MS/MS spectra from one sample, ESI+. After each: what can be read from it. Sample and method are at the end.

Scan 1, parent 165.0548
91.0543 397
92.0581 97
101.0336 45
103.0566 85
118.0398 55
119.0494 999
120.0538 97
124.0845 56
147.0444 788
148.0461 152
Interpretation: Fragments: 147.0444 C9H7O2+, 119.0494 C8H7O+, 91.0543 C7H7+. Composition C9H9O3+; not identified further. (p = 1.00). Elutes at 3.6 min.

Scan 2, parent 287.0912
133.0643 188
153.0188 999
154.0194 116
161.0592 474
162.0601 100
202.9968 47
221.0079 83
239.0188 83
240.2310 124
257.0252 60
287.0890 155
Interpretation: [M+H]+, C16H14O5, COc1ccc(C2CC(=O)c3c(O)cc(O)cc3O2)cc1, isosakuranetin [level 2]. Elutes at 6.2 min.

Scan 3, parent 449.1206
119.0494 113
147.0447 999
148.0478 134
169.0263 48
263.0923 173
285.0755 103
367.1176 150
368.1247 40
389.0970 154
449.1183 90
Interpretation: Peaks explained: 389.0970 C21H18NaO6+, 263.0923 C14H15O5+, 147.0447 C9H7O2+, 119.0494 C8H7O+. Likely formula C23H22O8 ([M+Na]+, ion C23H22NaO8+). (p = 0.93). Elutes at 6.3 min.
Possible structures for C23H22O8 [M+Na]+ (probability): CC(=O)OC(COC(=O)C=Cc1ccc(O)cc1)COC(=O)C=Cc1ccc(O)cc1 (0.19); CC(=O)OCC(COC(=O)C=Cc1ccc(O)cc1)OC(=O)C=Cc1ccc(O)cc1 (in silico) (0.13); [3-(2-acetylbenzoyl)oxy-2-acetyloxypropyl] 2-acetylbenzoate, CC(=O)OC(COC(=O)c1ccccc1C(C)=O)COC(=O)c1ccccc1C(C)=O (0.05); something else (0.63)

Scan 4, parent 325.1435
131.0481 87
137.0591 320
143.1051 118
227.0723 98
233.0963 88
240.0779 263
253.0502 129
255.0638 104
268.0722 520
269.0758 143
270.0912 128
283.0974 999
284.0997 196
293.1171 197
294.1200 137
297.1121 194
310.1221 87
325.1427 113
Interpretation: Composition C20H21O4+; not identified further. (p = 1.00). Elutes at 7.3 min.

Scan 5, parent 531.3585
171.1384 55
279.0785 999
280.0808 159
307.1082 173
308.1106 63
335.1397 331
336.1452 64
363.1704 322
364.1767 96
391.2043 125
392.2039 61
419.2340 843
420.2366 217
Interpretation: Likely formula C32H51O4P ([M+H]+, ion C32H52O4P+). (p = 0.96). Elutes at 12.2 min.
Possible structures for C32H51O4P [M+H]+ (probability): CCOP(=O)(Oc1c(C(C)(C)C)cc(C)cc1C(C)(C)C)Oc1c(C(C)(C)C)cc(C)cc1C(C)(C)C (in silico) (0.09); bis(2,4-ditert-butyl-6-methylphenyl) ethyl phosphate, CCOP(=O)(Oc1c(C)cc(C(C)(C)C)cc1C(C)(C)C)Oc1c(C)cc(C(C)(C)C)cc1C(C)(C)C (0.08); something else (0.83)

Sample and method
Species named by the depositors: Homo sapiens
MS platform: maXis
Sample: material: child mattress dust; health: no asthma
Data set: Mattress Dust
